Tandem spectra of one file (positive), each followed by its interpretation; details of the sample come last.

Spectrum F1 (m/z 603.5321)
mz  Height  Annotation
93.070  225  C7H9+
95.085  1000  C7H11+
97.101  334  C7H13+
107.085  191  C8H11+
109.101  638  C8H13+
111.117  148  C8H15+
121.101  335  C9H13+
123.116  350  C9H15+
133.101  110  C10H13+
135.116  313  C10H15+
137.132  127  C10H17+
149.132  152  C11H17+
491.234  91
603.530  123  C39H71O4+ (precursor)
Annotation: Likely formula C39H72O5 ([M+H-H2O]+, ion C39H71O4+). Class: Glycerolipids. tR 51.6 min.

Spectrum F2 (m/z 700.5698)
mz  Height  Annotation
109.100  56  C8H13+
123.116  55  C9H15+
133.085  53
146.981  95
177.110  44
184.072  500
227.200  100  C14H27O2+
252.268  67  C17H34N+
264.267  1000  C18H34N+
282.277  144  C18H36NO+
464.022  40
495.474  79  C32H63O3+
641.447  146
667.236  42
Annotation: HexCer 18:1;O2/16:0, C40H77NO8, [M+H]+; hexosylceramide by its class-specific fragments. tR 52.1 min.

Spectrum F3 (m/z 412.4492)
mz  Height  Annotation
156.174  33  C10H22N+
184.205  21  C12H26N+
212.236  136  C14H30N+
216.231  15  C13H30NO+ (loss of C14H28)
240.268  137  C16H34N+ (loss of C11H24O)
244.263  16  C15H34NO+ (loss of C12H24)
268.299  22  C18H38N+ (loss of C9H20O)
296.330  34  C20H42N+ (loss of C7H16O)
300.325  11  C19H42NO+ (loss of C8H16)
394.439  58  C27H56N+ (loss of H2O)
412.450  1000  C27H58NO+ (precursor)
Annotation: Likely formula C27H57NO ([M+H]+, ion C27H58NO+). tR 52.4 min.

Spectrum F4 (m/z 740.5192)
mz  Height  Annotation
91.054  99  C7H7+
95.085  189  C7H11+
105.070  87  C8H9+
109.101  113  C8H13+
119.085  142  C9H11+
123.116  76  C9H15+
133.101  112  C10H13+
184.073  366  C5H15NO4P+
203.179  169  C15H23+
239.236  113  C16H31O+
313.273  1000  C19H37O3+
330.278  99  C22H36NO+
367.283  81  C22H39O4+
599.502  934  C39H67O4+ (loss of C2H8NO4P)
Annotation: Composition C41H75NO8P+; not identified further. Class: Glycerophospholipids. tR 53.4 min.

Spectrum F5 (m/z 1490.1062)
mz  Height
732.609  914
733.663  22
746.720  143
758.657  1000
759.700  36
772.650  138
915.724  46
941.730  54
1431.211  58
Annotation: Unknown. tR 53.4 min.

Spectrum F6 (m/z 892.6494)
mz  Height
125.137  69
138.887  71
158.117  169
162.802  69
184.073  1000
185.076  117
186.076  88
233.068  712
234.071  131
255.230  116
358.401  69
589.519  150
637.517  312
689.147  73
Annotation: Unknown. tR 53.6 min.

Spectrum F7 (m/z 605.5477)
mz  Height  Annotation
95.085  435  C7H11+
97.101  247  C7H13+
107.085  48  C8H11+
109.101  298  C8H13+
111.117  134  C8H15+
121.101  161  C9H13+
123.117  154  C9H15+
135.116  154  C10H15+
137.132  82  C10H17+
149.132  74  C11H17+
247.241  80  C18H31+
265.252  195  C18H33O+
267.267  79  C18H35O+
605.548  1000  C39H73O4+ (precursor)
Annotation: Composition C39H73O4+; not identified further. tR 53.7 min.

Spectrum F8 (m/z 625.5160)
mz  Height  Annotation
91.054  594  C7H7+
93.070  486  C7H9+
95.085  1000  C7H11+
105.070  474  C8H9+
107.085  330  C8H11+
109.101  571  C8H13+
117.070  344  C9H9+
119.085  537  C9H11+
121.101  434  C9H13+
131.085  487  C10H11+
133.101  394  C10H13+
135.116  295  C10H15+
339.288  748  C21H39O3+
625.518  859  C41H69O4+ (precursor)
Annotation: Likely formula C41H70O5 ([M+H-H2O]+, ion C41H69O4+). Class: Glycerolipids. tR 53.9 min.

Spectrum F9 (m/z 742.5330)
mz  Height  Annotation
95.085  101  C7H11+
97.101  34
109.101  75  C8H13+
121.101  56  C9H13+
123.117  51  C9H15+
135.117  50  C10H15+
146.982  45
149.132  33
184.073  734  C5H15NO4P+
263.236  66  C18H31O+
265.252  95  C18H33O+
306.278  33
339.289  32
601.518  1000  C39H69O4+ (loss of C2H8NO4P)
Annotation: Composition C41H77NO8P+; not identified further. Class: Glycerophospholipids. tR 54.0 min.

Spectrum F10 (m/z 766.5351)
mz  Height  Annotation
91.054  74  C7H7+
95.085  139  C7H11+
105.070  65  C8H9+
109.101  86  C8H13+
119.085  103  C9H11+
121.101  99  C9H13+
133.101  75  C10H13+
135.116  73  C10H15+
184.073  179  C5H15NO4P+
203.179  125  C15H23+
265.252  109  C18H33O+
330.278  71  C22H36NO+
339.288  687  C21H39O3+
625.518  1000  C41H69O4+ (loss of C2H8NO4P)
Annotation: Composition C43H77NO8P+; not identified further. Class: Glycerophospholipids. tR 54.1 min.

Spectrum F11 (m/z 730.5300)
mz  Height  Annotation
184.073  724  C5H15NO4P+
251.236  25
265.252  27
266.284  1000  C18H36N+
589.517  733  C38H69O4+ (loss of C2H8NO4P)
Annotation: Composition C40H77NO8P+; not identified further. Class: Glycerophospholipids. tR 54.9 min.

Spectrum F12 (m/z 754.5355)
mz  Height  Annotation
91.054  366  C7H7+
93.070  256  C7H9+
95.085  586  C7H11+
105.070  305  C8H9+
109.101  341  C8H13+
119.085  442  C9H11+
123.116  193  C9H15+
133.101  312  C10H13+
146.981  246
184.073  934  C5H15NO4P+
203.179  241  C15H23+
327.288  1000  C20H39O3+
330.278  212  C22H36NO+
613.517  183  C40H69O4+ (loss of C2H8NO4P)
Annotation: Composition C42H77NO8P+; not identified further. Class: Glycerophospholipids. tR 55.1 min.

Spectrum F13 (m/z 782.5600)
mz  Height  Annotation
146.981  895  C2H5NaO4P+
184.073  1000
441.237  23
467.252  29
577.518  382
578.522  42
599.500  977
600.504  104
641.540  22
723.492  699  C39H73NaO8P+ (loss of C3H9N)
724.497  87
782.565  483  C42H82NNaO8P+ (precursor)
Annotation: Composition C42H82NNaO8P+; not identified further. Class: Glycerophospholipids. tR 55.3 min.

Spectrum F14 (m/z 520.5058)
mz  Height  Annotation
252.268  131  C17H34N+
256.263  22
264.268  1000  C18H34N+
282.278  208  C18H36NO+
Annotation: Lipid: Cer 18:1;O2/16:0 (C34H67NO3, [M+H-H2O]+). tR 55.5 min.

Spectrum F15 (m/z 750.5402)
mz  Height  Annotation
91.054  76  C7H7+
93.070  83  C7H9+
95.085  100  C7H11+
105.070  66  C8H9+
107.085  70  C8H11+
119.085  101  C9H11+
121.101  78  C9H13+
133.101  73  C10H13+
203.179  65  C15H23+
266.284  110  C18H36N+
361.272  300  C23H37O3+
364.260  202  C18H39NO4P+
387.288  1000  C25H39O3+
390.275  124  C20H41NO4P+
Annotation: Composition C43H77NO7P+; not identified further. Class: Glycerophospholipids. tR 55.6 min.

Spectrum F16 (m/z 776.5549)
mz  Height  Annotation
91.054  44  C7H7+
93.070  59  C7H9+
95.085  64  C7H11+
105.070  41  C8H9+
107.085  45  C8H11+
109.101  38
119.085  54  C9H11+
121.101  55  C9H13+
131.085  42  C10H11+
133.101  49  C10H13+
184.073  100  C5H15NO4P+
292.299  110  C20H38N+
387.288  1000  C25H39O3+
390.275  198  C20H41NO4P+
Annotation: Composition C45H79NO7P+; not identified further. Class: Glycerophospholipids. tR 56.0 min.

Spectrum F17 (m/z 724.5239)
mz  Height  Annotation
91.054  126  C7H7+
93.070  118  C7H9+
95.085  146  C7H11+
105.070  129  C8H9+
119.085  214  C9H11+
121.101  128  C9H13+
129.054  171  C6H9O3+
133.101  154  C10H13+
146.981  120
203.179  250  C15H23+
266.284  264  C18H36N+
269.226  114  C20H29+
361.273  1000  C23H37O3+
364.260  434  C18H39NO4P+
Annotation: Composition C41H75NO7P+; not identified further. Class: Glycerophospholipids. tR 56.2 min.

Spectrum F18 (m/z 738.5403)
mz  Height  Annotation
91.054  146  C7H7+
93.070  151  C7H9+
95.085  176  C7H11+
105.070  148  C8H9+
107.085  140  C8H11+
119.085  231  C9H11+
121.101  133  C9H13+
129.054  208  C6H9O3+
131.085  117  C10H11+
133.101  179  C10H13+
203.179  246  C15H23+
280.299  375  C19H38N+
361.272  1000  C23H37O3+
378.276  461  C19H41NO4P+
Annotation: Composition C42H77NO7P+; not identified further. Class: Glycerophospholipids. tR 56.4 min.

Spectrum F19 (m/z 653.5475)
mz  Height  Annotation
91.054  354  C7H7+
93.070  287  C7H9+
95.085  586  C7H11+
97.101  210  C7H13+
105.070  265  C8H9+
107.085  177  C8H11+
109.101  362  C8H13+
117.069  257  C9H9+
119.085  299  C9H11+
123.116  177  C9H15+
131.085  384  C10H11+
133.101  186  C10H13+
145.101  223  C11H13+
653.548  1000  C43H73O4+ (precursor)
Annotation: Composition C43H73O4+; not identified further. tR 57.0 min.

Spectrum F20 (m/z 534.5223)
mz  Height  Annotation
250.252  115  C17H32N+
252.268  128  C17H34N+
264.268  1000  C18H34N+
268.263  20
270.278  23
278.283  39
282.278  206  C18H36NO+
Annotation: [M+H-H2O]+ of Cer 18:1;O2/17:0, C35H69NO3 (rule-based lipid annotation). tR 57.2 min.

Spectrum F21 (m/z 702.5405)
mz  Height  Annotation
95.085  34
97.101  23
109.101  28
121.101  25
135.116  27
265.252  33
266.283  66  C18H36N+
313.273  324  C19H37O3+
339.288  1000  C21H39O3+
364.260  156  C18H39NO4P+
390.275  52  C20H41NO4P+
Annotation: Composition C39H77NO7P+; not identified further. Class: Glycerophospholipids. tR 57.4 min.

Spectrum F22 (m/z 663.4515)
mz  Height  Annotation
439.202  162  C26H32O4P+
495.264  1000  C30H40O4P+ (loss of C12H24)
551.327  687  C34H48O4P+ (loss of C8H16)
607.389  188  C38H56O4P+ (loss of C4H8)
Annotation: Putatively Tris(2,4-di-tert-butylphenyl)phosphate (C42H63O4P, [M+H]+): CC(C)(C)c1ccc(OP(=O)(Oc2ccc(C(C)(C)C)cc2C(C)(C)C)Oc2ccc(C(C)(C)C)cc2C(C)(C)C)c(C(C)(C)C)c1. tR 58.1 min.

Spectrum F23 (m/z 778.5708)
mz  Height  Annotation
91.054  45  C7H7+
93.070  56  C7H9+
95.085  62  C7H11+
105.070  40
107.085  46  C8H11+
109.101  32
119.085  51  C9H11+
121.101  50  C9H13+
131.085  39
133.101  51  C10H13+
135.117  32
294.315  111  C20H40N+
387.288  1000  C25H39O3+
392.291  212
Annotation: Composition C45H81NO7P+; not identified further. Class: Glycerophospholipids. tR 58.5 min.

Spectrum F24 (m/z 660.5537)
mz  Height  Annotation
95.085  566  C7H11+
109.101  395  C8H13+
119.085  304  C9H11+
121.101  333  C9H13+
123.116  222  C9H15+
131.085  250  C10H11+
264.267  781  C18H34N+
292.298  736  C20H38N+
308.294  1000  C20H38NO+
313.273  637  C19H37O3+
336.325  357  C22H42NO+
339.288  473  C21H39O3+
353.351  245
387.286  261  C25H39O3+
Annotation: Composition C41H74NO5+; not identified further. Class: Glycerolipids. tR 58.9 min.

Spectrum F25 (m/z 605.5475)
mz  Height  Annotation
93.070  188  C7H9+
95.085  1000  C7H11+
97.101  444  C7H13+
107.085  151  C8H11+
109.101  644  C8H13+
111.117  220  C8H15+
121.101  426  C9H13+
123.116  287  C9H15+
135.116  358  C10H15+
137.132  101  C10H17+
149.132  158  C11H17+
264.268  222
265.269  123
605.549  99  C39H73O4+ (precursor)
Annotation: Likely formula C39H74O5 ([M+H-H2O]+, ion C39H73O4+). Class: Glycerolipids. tR 59.6 min.

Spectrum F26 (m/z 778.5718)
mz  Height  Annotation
91.054  61  C7H7+
93.070  70  C7H9+
95.085  71  C7H11+
107.085  56  C8H11+
119.085  59  C9H11+
121.101  57  C9H13+
131.085  49  C10H11+
133.101  54  C10H13+
184.073  339  C5H15NO4P+
185.076  79
264.268  348  C18H34N+
294.315  127  C20H40N+
387.288  1000  C25H39O3+
392.292  220
Annotation: Composition C45H81NO7P+; not identified further. Class: Glycerophospholipids. tR 59.7 min.

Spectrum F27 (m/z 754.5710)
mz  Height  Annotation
93.070  52  C7H9+
95.085  102  C7H11+
107.085  46  C8H11+
109.101  68  C8H13+
119.085  36
121.101  60  C9H13+
135.116  41  C10H15+
184.073  81  C5H15NO4P+
294.314  125  C20H40N+
362.276  47
363.288  1000  C23H39O3+
364.259  32
391.320  196  C25H43O3+
392.291  191
Annotation: Composition C43H81NO7P+; not identified further. Class: Glycerophospholipids. tR 59.7 min.

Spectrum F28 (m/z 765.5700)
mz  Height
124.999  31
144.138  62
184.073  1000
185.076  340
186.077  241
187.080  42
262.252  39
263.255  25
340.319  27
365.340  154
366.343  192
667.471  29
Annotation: Not annotated. tR 59.8 min.

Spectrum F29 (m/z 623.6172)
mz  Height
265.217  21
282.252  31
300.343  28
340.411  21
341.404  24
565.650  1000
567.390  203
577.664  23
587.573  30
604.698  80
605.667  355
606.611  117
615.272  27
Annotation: Unknown. tR 60.0 min.

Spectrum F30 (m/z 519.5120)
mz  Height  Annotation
95.085  794  C7H11+
97.101  438  C7H13+
109.101  1000  C8H13+
111.117  360  C8H15+
113.059  251  C6H9O2+
121.101  184  C9H13+
123.116  917  C9H15+
137.132  805  C10H17+
151.148  370  C11H19+
165.127  202  C11H17O+
165.163  219  C12H21+
179.179  208  C13H23+
183.137  242  C11H19O2+
519.508  191  C35H67O2+ (precursor)
Annotation: Ion formula probably C35H67O2+. tR 60.0 min.

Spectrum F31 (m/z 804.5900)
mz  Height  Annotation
93.070  30
120.966  28
124.999  28
164.008  43
184.073  1000  C5H15NO4P+
185.076  208
186.077  84
262.252  55  C18H32N+
264.268  42  C18H34N+
322.346  63  C22H44N+
385.272  340
420.322  80  C22H47NO4P+
663.557  27
761.535  46
Annotation: Composition C47H83NO7P+; not identified further. tR 60.4 min.

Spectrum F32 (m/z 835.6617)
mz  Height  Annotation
125.000  26
146.982  434  C2H5NaO4P+
184.073  444
390.373  21
612.607  93
652.599  1000
653.603  219
776.592  60  C44H84NNaO6P+ (loss of C3H9N)
Annotation: Likely formula C47H93N2O6P ([M+Na]+, ion C47H93N2NaO6P+). Class: Sphingolipids. tR 60.6 min.

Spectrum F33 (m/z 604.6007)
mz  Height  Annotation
252.265  21
264.269  741  C18H34N+
265.194  37
282.263  90
340.394  54  C23H50N+
574.660  136
586.662  1000
587.653  31
Annotation: ceramide; Cer 18:1;O2/22:0; C40H79NO3; [M+H-H2O]+. tR 61.0 min.

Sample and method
Organism: Homo sapiens
Acquired on: LTQ Orbitrap Velos
Time: 0 h
Material: primary lung fibroblasts
Method: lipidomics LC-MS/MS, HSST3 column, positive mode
Treatment: mock infection (control)
Study: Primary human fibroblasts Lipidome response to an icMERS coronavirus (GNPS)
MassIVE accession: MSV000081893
